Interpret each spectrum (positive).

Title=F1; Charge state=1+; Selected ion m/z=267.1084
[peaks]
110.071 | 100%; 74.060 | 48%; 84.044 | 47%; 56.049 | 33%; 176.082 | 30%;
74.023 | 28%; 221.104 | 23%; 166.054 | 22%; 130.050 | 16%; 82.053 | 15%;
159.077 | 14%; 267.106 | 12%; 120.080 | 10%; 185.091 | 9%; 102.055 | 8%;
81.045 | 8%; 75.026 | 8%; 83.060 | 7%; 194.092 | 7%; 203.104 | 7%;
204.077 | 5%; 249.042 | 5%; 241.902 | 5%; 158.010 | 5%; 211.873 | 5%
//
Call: Ion formula C11H15N4O4+; adduct and structure open. Class: Carboxylic acids and derivatives. (p = 0.99). Elutes at 8.1 min. Collision energy 50.
Structure candidates, most likely first: O=C1CCC(C(=O)NC(Cc2cnc[nH]2)C(=O)O)N1 as [M+H]+ 0.21; gamma-Glu-His, NC(CCC(=O)NC(Cc1cnc[nH]1)C(=O)O)C(=O)O as [M+H-H2O]+ 0.07; not listed 0.72
Peaks: 56.049 C3H6N+; 74.023 C2H4NO2+ (C9H11N3O2 lost); 74.060 C3H8NO+ (C8H7N3O3 lost); 81.045 C4H5N2+ (C7H10N2O4 lost); 83.060 C4H7N2+ (C7H8N2O4 lost); 84.044 C4H6NO+ (C7H9N3O3 lost); 102.055 C4H8NO2+ (C7H7N3O2 lost); 110.071 C5H8N3+ (C6H7NO4 lost); 120.080 C8H10N+ (C3H5N3O4 lost); 130.050 C5H8NO3+ (C6H7N3O lost); 159.077 C6H11N2O3+ (C5H4N2O lost); 176.082 C9H10N3O+ (C2H5NO3 lost); 185.091 C8H13N2O3+ (C3H2N2O lost); 194.092 C9H12N3O2+ (C2H3NO2 lost); 204.077 C10H10N3O2+ (CH5NO2 lost); 267.106 precursor

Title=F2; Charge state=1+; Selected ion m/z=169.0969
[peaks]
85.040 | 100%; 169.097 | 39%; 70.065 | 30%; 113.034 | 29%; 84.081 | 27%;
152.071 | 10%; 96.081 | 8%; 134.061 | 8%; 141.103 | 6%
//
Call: Ion formula C8H13N2O2+; adduct and structure open. Possibly formed in the source. (p = 1.00). Elutes at 8.1 min. Collision energy 50.
Peaks: 70.065 C4H8N+ (C4H5NO2 lost); 84.081 C5H10N+ (C3H3NO2 lost); 85.040 C3H5N2O+ (C5H8O lost); 96.081 C6H10N+ (C2H3NO2 lost); 113.034 C4H5N2O2+ (C4H8 lost); 134.061 C8H8NO+ (H2O + NH3 lost); 141.103 C7H13N2O+ (CO lost); 152.071 C8H10NO2+ (NH3 lost); 169.097 precursor

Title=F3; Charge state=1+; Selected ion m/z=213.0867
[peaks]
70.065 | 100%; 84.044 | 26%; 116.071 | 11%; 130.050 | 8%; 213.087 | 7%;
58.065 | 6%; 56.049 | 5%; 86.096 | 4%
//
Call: Ion formula C9H13N2O4+; adduct and structure open. Class: Carboxylic acids and derivatives. (p = 0.99). Elutes at 8.1 min. Collision energy 50.
Peaks: 56.049 C3H6N+ (C6H7NO4 lost); 58.065 C3H8N+ (C6H5NO4 lost); 70.065 C4H8N+ (C5H5NO4 lost); 84.044 C4H6NO+ (C5H7NO3 lost); 116.071 C5H10NO2+ (C4H3NO2 lost); 130.050 C5H8NO3+ (C4H5NO lost); 213.087 precursor

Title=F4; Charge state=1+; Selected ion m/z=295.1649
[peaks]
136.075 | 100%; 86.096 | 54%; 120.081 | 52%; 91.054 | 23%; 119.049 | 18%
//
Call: Formula C15H22N2O4, ion [M+H]+. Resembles H-Tyr-Leu-OH (CC(C)CC(NC(=O)C(N)Cc1ccc(O)cc1)C(=O)O) but not peak for peak; possibly an isomer. Elutes at 8.1 min. Collision energy 50.
Peaks: 86.096 C5H12N+; 91.054 C7H7+; 119.049 C8H7O+ (C7H16N2O3 lost); 120.081 C8H10N+ (C7H13NO4 lost); 136.075 C8H10NO+ (C7H13NO3 lost)

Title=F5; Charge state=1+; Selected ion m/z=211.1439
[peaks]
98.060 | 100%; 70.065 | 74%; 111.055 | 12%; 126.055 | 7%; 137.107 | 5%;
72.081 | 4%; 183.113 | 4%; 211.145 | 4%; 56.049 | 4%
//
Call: Ion formula C11H19N2O2+; adduct and structure open. Class: Carboxylic acids and derivatives. (p = 1.00). Elutes at 8.2 min. Collision energy 50.
Peaks: 56.049 C3H6N+ (C8H13NO2 lost); 70.065 C4H8N+ (C7H11NO2 lost); 72.081 C4H10N+ (C7H9NO2 lost); 98.060 C5H8NO+ (C6H11NO lost); 111.055 C5H7N2O+ (C6H12O lost); 126.055 C6H8NO2+ (C5H11N lost); 137.107 C8H13N2+ (C3H6O2 lost); 183.113 C9H15N2O2+ (C2H4 lost); 211.145 precursor

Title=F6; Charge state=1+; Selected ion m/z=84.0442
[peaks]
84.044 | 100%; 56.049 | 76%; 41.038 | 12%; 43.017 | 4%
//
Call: Ion formula C4H6NO+; adduct and structure open. Possibly formed in the source. (p = 0.98). Elutes at 8.2 min. Collision energy 50.
Peaks: 41.038 C3H5+ (HNCO lost); 43.017 C2H3O+ (C2H3N lost); 56.049 C3H6N+ (CO lost); 84.044 precursor

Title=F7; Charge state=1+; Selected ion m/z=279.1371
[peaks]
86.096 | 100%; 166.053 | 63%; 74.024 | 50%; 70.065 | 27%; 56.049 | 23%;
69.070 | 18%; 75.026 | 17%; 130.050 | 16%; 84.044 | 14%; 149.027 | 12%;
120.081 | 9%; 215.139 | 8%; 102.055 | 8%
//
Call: Likely formula C11H22N2O4S ([M+H]+, ion C11H23N2O4S+). Class: Carboxylic acids and derivatives. (p = 1.00). Elutes at 8.2 min. Collision energy 50.
Structure candidates for C11H22N2O4S [M+H]+, most likely first: Ile-Met(O), CCC(C)C(N)C(=O)NC(CC[S+](C)[O-])C(=O)O 0.32; CC(C)CC(N)C(=O)NC(CCS(C)=O)C(=O)O 0.09; not listed 0.59
Peaks: 56.049 C3H6N+; 69.070 C5H9+; 70.065 C4H8N+; 74.024 C2H4NO2+; 84.044 C4H6NO+ (C7H17NO3S lost); 86.096 C5H12N+ (C6H11NO4S lost); 102.055 C4H8NO2+ (C7H15NO2S lost); 120.081 C8H10N+ (C3H13NO4S lost); 130.050 C5H8NO3+ (C6H15NOS lost); 149.027 C5H9O3S+ (C6H14N2O lost); 166.053 C5H12NO3S+ (C6H11NO lost); 215.139 C10H19N2O3+ (CH4OS lost)

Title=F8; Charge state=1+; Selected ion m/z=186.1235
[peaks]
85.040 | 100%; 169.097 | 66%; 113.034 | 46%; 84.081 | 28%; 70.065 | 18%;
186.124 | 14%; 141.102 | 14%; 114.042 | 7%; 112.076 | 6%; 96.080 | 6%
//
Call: Ion formula C8H16N3O2+; adduct and structure open. Class: Carboxylic acids and derivatives. (p = 0.99). Elutes at 8.2 min. Collision energy 50.
Structure candidates for C8H15N3O2 [M+H]+, most likely first: NCCCCC1NC(=O)CNC1=O 0.34; not listed 0.66
Peaks: 70.065 C4H8N+ (C4H8N2O2 lost); 84.081 C5H10N+ (C3H6N2O2 lost); 85.040 C3H5N2O+ (C5H11NO lost); 96.080 C6H10N+ (C2H6N2O2 lost); 112.076 C6H10NO+ (C2H6N2O lost); 113.034 C4H5N2O2+ (C4H11N lost); 141.102 C7H13N2O+ (CH3NO lost); 169.097 C8H13N2O2+ (NH3 lost); 186.124 precursor

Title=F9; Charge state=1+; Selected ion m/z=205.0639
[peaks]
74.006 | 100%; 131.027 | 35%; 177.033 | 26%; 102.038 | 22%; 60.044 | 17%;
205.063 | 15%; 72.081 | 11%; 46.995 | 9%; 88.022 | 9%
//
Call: Ion formula C7H13N2O3S+; adduct and structure open. Class: Carboxylic acids and derivatives. (p = 0.97). Elutes at 8.2 min. Collision energy 50.
Peaks: 46.995 CH3S+ (C6H10N2O3 lost); 60.044 C2H6NO+ (C5H7NO2S lost); 72.081 C4H10N+ (C3H3NO3S lost); 74.006 C2H4NS+ (C5H9NO3 lost); 88.022 C3H6NS+ (C4H7NO3 lost); 102.038 C4H8NS+ (C3H5NO3 lost); 131.027 C4H7N2OS+ (C3H6O2 lost); 177.033 C5H9N2O3S+ (C2H4 lost); 205.063 precursor

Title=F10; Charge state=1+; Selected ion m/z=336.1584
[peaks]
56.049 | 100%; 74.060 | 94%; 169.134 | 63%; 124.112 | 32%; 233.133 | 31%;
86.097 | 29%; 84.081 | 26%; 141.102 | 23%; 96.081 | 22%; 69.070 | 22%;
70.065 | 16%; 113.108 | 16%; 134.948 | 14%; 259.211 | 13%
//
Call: Likely formula C13H25N3O5S ([M+H]+, ion C13H26N3O5S+). (p = 0.98). Elutes at 8.2 min. Collision energy 50.
Peaks: 56.049 C3H6N+; 69.070 C5H9+; 70.065 C4H8N+; 74.060 C3H8NO+; 84.081 C5H10N+; 86.097 C5H12N+; 96.081 C6H10N+; 113.108 C6H13N2+; 124.112 C8H14N+; 141.102 C7H13N2O+ (C6H13NO4S lost); 169.134 C9H17N2O+ (C4H9NO4S lost)

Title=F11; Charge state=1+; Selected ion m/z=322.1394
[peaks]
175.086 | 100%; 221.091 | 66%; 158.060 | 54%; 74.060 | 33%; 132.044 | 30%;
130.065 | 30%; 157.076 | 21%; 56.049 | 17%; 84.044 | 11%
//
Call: Likely formula C15H19N3O5 ([M+H]+, ion C15H20N3O5+). Class: Carboxylic acids and derivatives. (p = 0.98). Elutes at 8.2 min. Collision energy 50.
Structure candidates for C15H19N3O5 [M+H]+, most likely first: CC(O)C(N)C(=O)NC(CC1C(=O)Nc2ccccc21)C(=O)O (in silico) 0.11; CC(O)C(NC(=O)C(N)CC1C(=O)Nc2ccccc21)C(=O)O (in silico) 0.08; not listed 0.81
Peaks: 56.049 C3H6N+; 74.060 C3H8NO+; 84.044 C4H6NO+; 130.065 C9H8N+ (C6H12N2O5 lost); 132.044 C8H6NO+ (C7H14N2O4 lost); 157.076 C10H9N2+ (C5H11NO5 lost); 158.060 C10H8NO+ (C5H12N2O4 lost); 175.086 C10H11N2O+ (C5H9NO4 lost); 221.091 C11H13N2O3+ (C4H7NO2 lost)

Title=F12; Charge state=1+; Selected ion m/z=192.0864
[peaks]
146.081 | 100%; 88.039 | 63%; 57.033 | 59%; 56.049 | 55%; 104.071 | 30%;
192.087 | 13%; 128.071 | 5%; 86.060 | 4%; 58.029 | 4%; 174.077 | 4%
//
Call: Likely formula C7H13NO5 ([M+H]+, ion C7H14NO5+). Class: Carboxylic acids and derivatives. (p = 0.98). Elutes at 8.2 min. Collision energy 50.
Structure candidates for C7H13NO5 [M+H]+, most likely first: CC1(C(=O)O)NC(CO)(CO)CO1 0.34; not listed 0.66
Peaks: 56.049 C3H6N+ (C4H8O5 lost); 57.033 C3H5O+ (C4H9NO4 lost); 58.029 C2H4NO+ (C5H10O4 lost); 86.060 C4H8NO+ (C3H6O4 lost); 88.039 C3H6NO2+ (C4H8O3 lost); 104.071 C4H10NO2+ (C3H4O3 lost); 128.071 C6H10NO2+ (CH2O2 + H2O lost); 146.081 C6H12NO3+ (CH2O2 lost); 192.087 precursor

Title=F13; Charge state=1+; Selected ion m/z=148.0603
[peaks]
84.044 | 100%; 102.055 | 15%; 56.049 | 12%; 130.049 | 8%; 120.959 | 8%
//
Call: C5H9NO4, seen as [M+H]+; assigned to glutamic acid, NC(CCC(=O)O)C(=O)O. Class: Carboxylic acids and derivatives. (p = 0.92). Elutes at 8.2 min. Collision energy 50.
Structure candidates for C5H9NO4 [M+H]+, most likely first: glutamic acid, NC(CCC(=O)O)C(=O)O 0.92; not listed 0.08
Peaks: 56.049 C3H6N+ (C2H4O4 lost); 84.044 C4H6NO+ (CH2O2 + H2O lost); 102.055 C4H8NO2+ (CH2O2 lost); 130.049 C5H8NO3+ (H2O lost)

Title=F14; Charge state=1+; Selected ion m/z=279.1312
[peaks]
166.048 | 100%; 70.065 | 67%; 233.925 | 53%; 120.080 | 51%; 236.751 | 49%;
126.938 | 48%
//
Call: Ion formula C12H20N2NaO4+; adduct and structure open. This ion alone may not settle the call. (p = 0.98). Elutes at 8.3 min. Collision energy 50.
Peaks: 70.065 C4H8N+; 120.080 C8H10N+ (C4H10NNaO4 lost); 166.048 C6H9NNaO3+ (C6H11NO lost)

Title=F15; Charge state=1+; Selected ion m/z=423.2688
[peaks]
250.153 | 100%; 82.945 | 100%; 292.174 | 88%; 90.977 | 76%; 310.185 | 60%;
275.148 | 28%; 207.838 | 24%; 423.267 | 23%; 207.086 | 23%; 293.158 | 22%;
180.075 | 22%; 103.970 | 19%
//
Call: Likely formula C18H36N6O4 ([M+Na]+, ion C18H36N6NaO4+). (p = 0.93). Elutes at 8.4 min. Collision energy 50.
Peaks: 207.086 C7H12N4NaO2+; 250.153 C11H21N3NaO2+ (C7H15N3O2 lost); 275.148 C12H20N4NaO2+ (C6H16N2O2 lost); 292.174 C12H23N5NaO2+ (C6H13NO2 lost); 293.158 C12H22N4NaO3+ (C6H14N2O lost); 310.185 C12H25N5NaO3+ (C6H11NO lost); 423.267 precursor

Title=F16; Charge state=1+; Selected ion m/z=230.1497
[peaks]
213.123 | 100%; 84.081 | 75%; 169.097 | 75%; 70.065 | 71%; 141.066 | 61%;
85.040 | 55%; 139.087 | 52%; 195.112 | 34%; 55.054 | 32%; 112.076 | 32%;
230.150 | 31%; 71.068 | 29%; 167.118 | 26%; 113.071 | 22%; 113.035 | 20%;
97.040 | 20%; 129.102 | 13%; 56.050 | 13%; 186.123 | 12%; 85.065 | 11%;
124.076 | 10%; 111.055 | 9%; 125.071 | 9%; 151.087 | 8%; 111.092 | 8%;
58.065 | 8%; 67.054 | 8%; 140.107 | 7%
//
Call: Likely formula C10H19N3O3 ([M+H]+, ion C10H20N3O3+). (p = 0.83). Elutes at 8.4 min. Collision energy 50.
Structure candidates for C10H19N3O3 [M+H]+, most likely first: CC(O)C1NC(=O)C(CCCCN)NC1=O (in silico) 0.13; not listed 0.87
Peaks: 55.054 C4H7+ (C6H13N3O3 lost); 56.050 C3H6N+ (C7H14N2O3 lost); 58.065 C3H8N+ (C7H12N2O3 lost); 67.054 C5H7+ (C5H13N3O3 lost); 70.065 C4H8N+ (C6H12N2O3 lost); 84.081 C5H10N+ (C5H10N2O3 lost); 85.040 C3H5N2O+ (C7H15NO2 lost); 85.065 C5H9O+ (C5H11N3O2 lost); 97.040 C4H5N2O+ (C6H15NO2 lost); 111.055 C5H7N2O+ (C5H13NO2 lost); 111.092 C6H11N2+ (C4H9NO3 lost); 112.076 C6H10NO+ (C4H10N2O2 lost); 113.035 C4H5N2O2+ (C6H15NO lost); 113.071 C5H9N2O+ (C5H11NO2 lost); 124.076 C7H10NO+ (C3H10N2O2 lost); 125.071 C6H9N2O+ (C4H11NO2 lost); 129.102 C6H13N2O+ (C4H7NO2 lost); 139.087 C7H11N2O+ (C3H9NO2 lost); 140.107 C8H14NO+ (C2H6N2O2 lost); 141.066 C6H9N2O2+ (C4H11NO lost); 151.087 C8H11N2O+ (C2H9NO2 lost); 167.118 C9H15N2O+ (CH5NO2 lost); 169.097 C8H13N2O2+ (C2H7NO lost); 186.123 C8H16N3O2+ (C2H4O lost); 195.112 C10H15N2O2+ (H2O + NH3 lost); 213.123 C10H17N2O3+ (NH3 lost); 230.150 precursor

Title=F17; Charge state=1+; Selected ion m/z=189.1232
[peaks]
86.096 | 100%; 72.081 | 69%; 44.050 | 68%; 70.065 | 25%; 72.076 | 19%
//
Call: Likely formula C8H16N2O3 ([M+H]+, ion C8H17N2O3+). Class: Carboxylic acids and derivatives. (p = 0.95). Elutes at 8.5 min. Collision energy 50.
Peaks: 44.050 C2H6N+ (C6H11NO3 lost); 70.065 C4H8N+ (C4H9NO3 lost); 72.081 C4H10N+ (C4H7NO3 lost); 86.096 C5H12N+ (C3H5NO3 lost)

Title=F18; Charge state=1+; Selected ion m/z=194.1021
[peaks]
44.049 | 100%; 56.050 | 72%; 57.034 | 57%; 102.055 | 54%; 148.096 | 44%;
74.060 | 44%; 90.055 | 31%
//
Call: Likely formula C7H15NO5 ([M+H]+, ion C7H16NO5+). Class: Carboxylic acids and derivatives. (p = 0.95). Elutes at 8.6 min. Collision energy 50.
Structure candidates for C7H15NO5 [M+H]+, most likely first: CC(NCC(O)C(O)CO)C(=O)O 0.32; CC(NC(CO)(CO)CO)C(=O)O 0.16; CC(O)C(=O)NC(CO)(CO)CO 0.04; not listed 0.48
Peaks: 44.049 C2H6N+ (C5H10O5 lost); 56.050 C3H6N+ (C4H10O5 lost); 57.034 C3H5O+ (C4H11NO4 lost); 74.060 C3H8NO+ (C4H8O4 lost); 90.055 C3H8NO2+ (C4H8O3 lost); 102.055 C4H8NO2+ (C3H8O3 lost); 148.096 C6H14NO3+ (CH2O2 lost)

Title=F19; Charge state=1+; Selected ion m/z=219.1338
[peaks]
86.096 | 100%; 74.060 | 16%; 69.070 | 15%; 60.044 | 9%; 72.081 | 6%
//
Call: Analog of gamma-Glutamyl-2-aminobutyric acid (CCC(NC(=O)CCC(N)C(=O)O)C(=O)O); mass difference -13.9793, +H2 -O. That gives C9H18N2O4 ([M+H]+). Probably a carbonyl reduced to CH2; the site is not known. The formula is firmer than the structure. Elutes at 8.6 min. Collision energy 50.
Peaks: 60.044 C2H6NO+ (C7H13NO3 lost); 69.070 C5H9+ (C4H10N2O4 lost); 72.081 C4H10N+ (C5H9NO4 lost); 74.060 C3H8NO+ (C6H11NO3 lost); 86.096 C5H12N+ (C4H7NO4 lost)

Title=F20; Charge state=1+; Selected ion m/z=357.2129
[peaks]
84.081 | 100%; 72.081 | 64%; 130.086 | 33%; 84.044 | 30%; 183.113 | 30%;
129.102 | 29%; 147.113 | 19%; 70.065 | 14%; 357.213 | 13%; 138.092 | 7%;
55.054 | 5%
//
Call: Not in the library, but it fragments like PyroGlu-Pro-Lys (NCCCCC(NC(=O)C1CCCN1C(=O)C1CCC(=O)N1)C(=O)O) offset by +2.0157 = +H2. Ion C16H29N4O5+, neutral C16H28N4O5. Likely change: two more hydrogens (a reduced form). Treat the relationship as a lead only. Elutes at 8.6 min. Collision energy 50.
Peaks: 70.065 C4H8N+; 72.081 C4H10N+; 84.044 C4H6NO+; 84.081 C5H10N+; 129.102 C6H13N2O+; 130.086 C6H12NO2+; 147.113 C6H15N2O2+; 183.113 C9H15N2O2+ (C7H14N2O3 lost); 357.213 precursor

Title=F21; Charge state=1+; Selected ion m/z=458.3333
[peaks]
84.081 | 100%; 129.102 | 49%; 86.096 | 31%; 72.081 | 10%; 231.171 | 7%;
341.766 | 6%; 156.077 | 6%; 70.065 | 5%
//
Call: Likely formula C22H43N5O5 ([M+H]+, ion C22H44N5O5+). Class: Polypeptides. (p = 0.98). Elutes at 8.6 min. Collision energy 50.
Peaks: 70.065 C4H8N+; 72.081 C4H10N+; 84.081 C5H10N+; 86.096 C5H12N+; 129.102 C6H13N2O+; 156.077 C6H10N3O2+; 231.171 C11H23N2O3+

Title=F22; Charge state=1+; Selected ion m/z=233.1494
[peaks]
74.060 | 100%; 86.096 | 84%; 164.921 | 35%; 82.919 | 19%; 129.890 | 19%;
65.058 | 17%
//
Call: Ion formula C10H21N2O4+; adduct and structure open. Class: Carboxylic acids and derivatives. (p = 0.91). Elutes at 8.6 min. Collision energy 50.
Peaks: 74.060 C3H8NO+ (C7H13NO3 lost); 86.096 C5H12N+ (C5H9NO4 lost)

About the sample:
Sample origin: Escherichia coli
Acquired on: Thermo Orbitrap Exploris 240
Strain: clinical isolate
Material: culture supernatant
Time: 2 h
Treatment: untreated growth control
Sample: sample source: E coli bacteria medium supernatant; timepoint: 2h
Title: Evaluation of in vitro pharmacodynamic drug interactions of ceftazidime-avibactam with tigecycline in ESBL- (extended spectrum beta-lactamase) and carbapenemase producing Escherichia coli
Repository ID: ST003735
